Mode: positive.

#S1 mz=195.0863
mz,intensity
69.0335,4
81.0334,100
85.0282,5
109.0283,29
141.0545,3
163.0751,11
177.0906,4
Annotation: Fragments: 109.0283 C6H5O2+, 81.0334 C5H5O+. C7H14O6, [M+H]+: Quebrachitol or an isomer (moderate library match). COC1C(O)C(O)C(O)C(O)C1O. It comes off at 78 s.

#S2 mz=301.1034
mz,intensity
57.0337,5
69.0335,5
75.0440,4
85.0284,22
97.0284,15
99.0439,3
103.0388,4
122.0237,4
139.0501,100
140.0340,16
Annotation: Ion C12H17N2O7+, likely [M+H]+ of C12H16N2O7; structure open. It comes off at 90 s.

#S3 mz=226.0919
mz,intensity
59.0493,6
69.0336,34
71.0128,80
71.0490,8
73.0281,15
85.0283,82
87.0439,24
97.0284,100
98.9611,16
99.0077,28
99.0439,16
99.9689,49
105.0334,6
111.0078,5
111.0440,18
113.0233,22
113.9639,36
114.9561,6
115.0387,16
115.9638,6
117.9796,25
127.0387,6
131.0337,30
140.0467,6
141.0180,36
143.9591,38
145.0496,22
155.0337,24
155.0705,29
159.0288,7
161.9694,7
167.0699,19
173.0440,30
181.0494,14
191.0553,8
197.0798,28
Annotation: Fragment formulas: 141.0180 C6H5O4+, 97.0284 C5H5O2+, 85.0283 C4H5O2+, 71.0128 C3H3O2+. Ion C7H16NO7+, likely [M+NH4]+ of C7H12O7; structure open. It comes off at 92 s.

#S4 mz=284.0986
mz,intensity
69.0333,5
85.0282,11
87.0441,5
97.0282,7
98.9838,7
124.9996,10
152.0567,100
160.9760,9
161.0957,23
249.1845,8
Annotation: Fragment formulas: 152.0567 C5H6N5O+, 97.0282 C5H5O2+, 87.0441 C4H7O2+, 85.0282 C4H5O2+, 69.0333 C4H5O+. Ion C10H14N5O5+, likely [M+H]+ of C10H13N5O5; structure open. Likely class: Purine nucleosides. It comes off at 94 s.
Ranked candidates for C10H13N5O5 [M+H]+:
- Crotonoside, Nc1nc(O)nc2c1ncn2C1OC(CO)C(O)C1O 0.14
- Nc1[nH]c(=O)nc2c1ncn2C1(O)C(O)COC1CO 0.05
- Guanosine, Nc1nc2c(ncn2C2OC(CO)C(O)C2O)c(=O)[nH]1 0.03
- something else 0.78

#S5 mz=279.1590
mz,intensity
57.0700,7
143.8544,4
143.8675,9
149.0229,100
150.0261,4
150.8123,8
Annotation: Peaks explained: 149.0229 C8H5O3+, 57.0700 C4H9+. Ion C16H23O4+, likely [M+H]+ of C16H22O4; structure open. Likely class: Benzene and substituted derivatives. It comes off at 101 s.
Ranked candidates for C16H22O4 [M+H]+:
- Dibutyl phthalate, CCCCOC(=O)c1ccccc1C(=O)OCCCC 0.30
- Diisobutyl phthalate, CC(C)COC(=O)c1ccccc1C(=O)OCC(C)C 0.06
- something else 0.64

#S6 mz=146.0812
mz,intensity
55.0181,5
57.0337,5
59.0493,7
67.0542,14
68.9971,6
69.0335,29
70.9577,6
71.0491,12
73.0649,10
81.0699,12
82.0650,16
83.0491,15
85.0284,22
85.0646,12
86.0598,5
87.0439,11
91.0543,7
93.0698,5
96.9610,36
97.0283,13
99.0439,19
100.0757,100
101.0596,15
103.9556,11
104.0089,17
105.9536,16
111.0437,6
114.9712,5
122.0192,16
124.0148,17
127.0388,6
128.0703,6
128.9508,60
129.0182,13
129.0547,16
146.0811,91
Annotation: Peaks explained: 129.0547 C6H9O3+, 100.0757 C5H10NO+, 99.0439 C5H7O2+, 85.0284 C4H5O2+, 82.0650 C5H8N+, 69.0335 C4H5O+. Ion C6H12NO3+, likely [M+H]+ of C6H11NO3; structure open. Likely class: Carboxylic acids and derivatives. It comes off at 114 s.

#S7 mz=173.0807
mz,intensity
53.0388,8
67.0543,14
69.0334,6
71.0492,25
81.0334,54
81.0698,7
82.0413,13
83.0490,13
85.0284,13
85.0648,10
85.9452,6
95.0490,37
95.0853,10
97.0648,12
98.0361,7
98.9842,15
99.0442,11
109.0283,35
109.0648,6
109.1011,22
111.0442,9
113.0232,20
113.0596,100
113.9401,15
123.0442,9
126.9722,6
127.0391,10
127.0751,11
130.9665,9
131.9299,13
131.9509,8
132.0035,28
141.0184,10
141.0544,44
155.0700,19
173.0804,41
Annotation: Assigned ions: 141.0544 C7H9O3+, 113.0596 C6H9O2+, 95.0490 C6H7O+, 81.0334 C5H5O+. Ion C8H13O4+, likely [M+H]+ of C8H12O4; structure open. It comes off at 118 s.
Ranked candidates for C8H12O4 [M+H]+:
- COC1C=CC(=O)C(C)(OC)O1 (in silico) 0.05
- 4,6-dimethoxy-6-methyl-2H-pyran-5-one, COC1=CCOC(C)(OC)C1=O 0.04
- 5-hydroxy-2,4-dimethoxy-5-methylcyclopent-2-en-1-one, COC1=CC(OC)C(C)(O)C1=O 0.03
- something else 0.88

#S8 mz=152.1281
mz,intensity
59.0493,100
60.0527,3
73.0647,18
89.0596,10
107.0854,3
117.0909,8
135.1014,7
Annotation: Ion C6H18NO3+, likely [M+NH4]+ of C6H14O3; structure open. Likely class: Organooxygen compounds. It comes off at 123 s.

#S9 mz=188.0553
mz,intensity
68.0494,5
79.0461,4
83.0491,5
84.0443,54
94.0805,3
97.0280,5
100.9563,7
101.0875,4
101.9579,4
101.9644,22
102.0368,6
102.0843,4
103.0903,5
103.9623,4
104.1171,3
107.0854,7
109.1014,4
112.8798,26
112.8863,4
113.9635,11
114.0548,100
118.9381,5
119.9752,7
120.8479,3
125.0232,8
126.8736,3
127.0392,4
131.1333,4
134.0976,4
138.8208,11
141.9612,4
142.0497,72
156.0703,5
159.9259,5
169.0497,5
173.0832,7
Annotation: Fragments: 142.0497 C6H8NO3+, 125.0232 C6H5O3+, 114.0548 C5H8NO2+, 84.0443 C4H6NO+. Ion formula C7H10NO5+; adduct and structure open. It comes off at 125 s.

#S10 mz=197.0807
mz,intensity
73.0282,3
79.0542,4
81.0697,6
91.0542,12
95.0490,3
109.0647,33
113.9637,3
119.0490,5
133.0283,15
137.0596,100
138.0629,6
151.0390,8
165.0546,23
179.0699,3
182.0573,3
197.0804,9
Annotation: Assigned ions: 137.0596 C8H9O2+, 109.0647 C7H9O+. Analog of 1-(2-hydroxy-4,6-dimethoxyphenyl)-2-methoxyethan-1-one (COCC(=O)c1c(O)cc(OC)cc1OC); mass difference -30.0106, -CH2O. So [M+H]+ of C10H12O4. The scaffold is a hypothesis. It comes off at 133 s.

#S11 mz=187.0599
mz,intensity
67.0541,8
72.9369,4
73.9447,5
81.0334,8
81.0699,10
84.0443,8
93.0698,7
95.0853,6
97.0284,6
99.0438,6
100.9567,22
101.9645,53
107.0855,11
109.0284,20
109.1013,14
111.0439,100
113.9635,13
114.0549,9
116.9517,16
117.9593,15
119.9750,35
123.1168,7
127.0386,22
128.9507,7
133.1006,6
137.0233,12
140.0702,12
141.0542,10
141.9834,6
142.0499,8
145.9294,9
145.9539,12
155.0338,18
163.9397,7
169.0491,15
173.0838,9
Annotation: Fragments: 155.0338 C7H7O4+, 127.0386 C6H7O3+, 111.0439 C6H7O2+, 109.0284 C6H5O2+. Ion C8H11O5+, likely [M+H]+ of C8H10O5; structure open. It comes off at 139 s.
Ranked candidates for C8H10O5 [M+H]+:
- 4R-Talactone B, COC(=O)CC1=C(O)C(=O)OC1C 0.07
- COC(=O)CC1(OC)C=CC(=O)O1 (in silico) 0.05
- something else 0.88

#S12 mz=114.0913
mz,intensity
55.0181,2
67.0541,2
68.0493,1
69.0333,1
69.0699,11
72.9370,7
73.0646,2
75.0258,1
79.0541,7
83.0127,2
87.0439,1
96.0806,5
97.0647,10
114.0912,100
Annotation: Assigned ions: 97.0647 C6H9O+, 69.0699 C5H9+. Ion formula C6H12NO+; adduct and structure open. It comes off at 143 s.

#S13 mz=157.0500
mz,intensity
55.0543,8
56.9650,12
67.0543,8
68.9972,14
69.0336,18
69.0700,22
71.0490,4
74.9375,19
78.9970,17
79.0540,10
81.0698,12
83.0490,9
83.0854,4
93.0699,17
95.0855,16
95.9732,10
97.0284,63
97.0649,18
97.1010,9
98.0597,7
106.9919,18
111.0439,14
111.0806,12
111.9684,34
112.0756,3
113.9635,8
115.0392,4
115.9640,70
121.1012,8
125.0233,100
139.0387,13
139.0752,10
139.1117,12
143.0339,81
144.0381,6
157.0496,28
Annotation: Assigned ions: 143.0339 C6H7O4+, 125.0233 C6H5O3+, 97.0284 C5H5O2+. Ion C7H9O4+, likely [M+H]+ of C7H8O4; structure open. It comes off at 148 s.

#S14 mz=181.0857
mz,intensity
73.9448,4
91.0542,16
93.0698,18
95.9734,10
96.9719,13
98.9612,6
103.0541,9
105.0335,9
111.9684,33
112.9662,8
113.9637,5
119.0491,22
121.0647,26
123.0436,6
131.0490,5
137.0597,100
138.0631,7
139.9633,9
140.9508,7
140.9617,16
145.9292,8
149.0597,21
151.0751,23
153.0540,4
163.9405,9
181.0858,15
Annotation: Fragments: 151.0751 C9H11O2+, 137.0597 C8H9O2+, 121.0647 C8H9O+. Ion formula C10H13O3+; adduct and structure open. It comes off at 156 s.
Ranked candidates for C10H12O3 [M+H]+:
- Coniferyl alcohol, COc1cc(C=CCO)ccc1O 0.11
- something else 0.89

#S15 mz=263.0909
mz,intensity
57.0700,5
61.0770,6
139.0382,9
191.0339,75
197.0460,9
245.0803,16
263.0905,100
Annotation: Ion C14H15O5+, likely [M+H]+ of C14H14O5; structure open. It comes off at 160 s.
Ranked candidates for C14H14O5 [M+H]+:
- Khellactone, CC1(C)Oc2ccc3ccc(=O)oc3c2C(O)C1O 0.26
- Rutaretin, CC(C)(O)C1Cc2cc3ccc(=O)oc3c(O)c2O1 0.11
- CC1(C)Oc2ccc3c(=O)ccoc3c2C(O)C1O 0.09
- Smyrindiol, CC(C)(O)C1Oc2cc3oc(=O)ccc3cc2C1O 0.05
- CC1(C)Oc2cc3oc(=O)ccc3cc2C(O)C1O 0.03
- something else 0.46

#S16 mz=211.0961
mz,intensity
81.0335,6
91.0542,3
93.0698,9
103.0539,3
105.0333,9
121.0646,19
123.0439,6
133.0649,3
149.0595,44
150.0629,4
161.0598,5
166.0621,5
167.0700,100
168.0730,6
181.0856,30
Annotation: Peaks explained: 167.0700 C9H11O3+, 149.0595 C9H9O2+. Ion formula C11H15O4+; adduct and structure open. It comes off at 163 s.

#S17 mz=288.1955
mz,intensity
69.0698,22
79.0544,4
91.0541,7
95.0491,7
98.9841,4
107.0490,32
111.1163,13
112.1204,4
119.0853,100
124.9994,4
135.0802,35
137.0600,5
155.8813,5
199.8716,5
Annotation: Assigned ions: 135.0802 C9H11O+, 119.0853 C9H11+. Ion C18H26NO2+, likely [M+NH4]+ of C18H22O2; structure open. It comes off at 171 s.
Ranked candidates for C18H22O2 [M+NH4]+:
- Dicumyl peroxide, CC(C)(OOC(C)(C)c1ccccc1)c1ccccc1 0.10
- something else 0.90

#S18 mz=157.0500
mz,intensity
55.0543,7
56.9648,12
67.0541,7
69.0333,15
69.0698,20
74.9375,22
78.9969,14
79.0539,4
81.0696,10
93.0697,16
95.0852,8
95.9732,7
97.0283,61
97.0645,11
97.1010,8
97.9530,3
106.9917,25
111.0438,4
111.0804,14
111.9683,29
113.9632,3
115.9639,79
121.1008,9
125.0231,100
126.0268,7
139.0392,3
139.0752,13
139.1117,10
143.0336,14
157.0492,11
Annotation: Assigned ions: 125.0231 C6H5O3+, 97.0283 C5H5O2+. Ion C7H9O4+, likely [M+H]+ of C7H8O4; structure open. It comes off at 172 s.

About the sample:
Listed for the study as a whole: Bacteria, Fungi
Instrument: Q Exactive Plus
Preparation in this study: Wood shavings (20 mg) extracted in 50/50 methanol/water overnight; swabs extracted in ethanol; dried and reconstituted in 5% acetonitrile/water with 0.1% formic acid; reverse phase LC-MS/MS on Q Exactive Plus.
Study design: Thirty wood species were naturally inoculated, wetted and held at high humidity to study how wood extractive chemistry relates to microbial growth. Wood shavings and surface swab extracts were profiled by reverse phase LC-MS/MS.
Sample metadata: extract: 50% methanol soak; material: wood shavings extract; method: reverse phase LC-MS/MS, Q Exactive Plus
Dataset: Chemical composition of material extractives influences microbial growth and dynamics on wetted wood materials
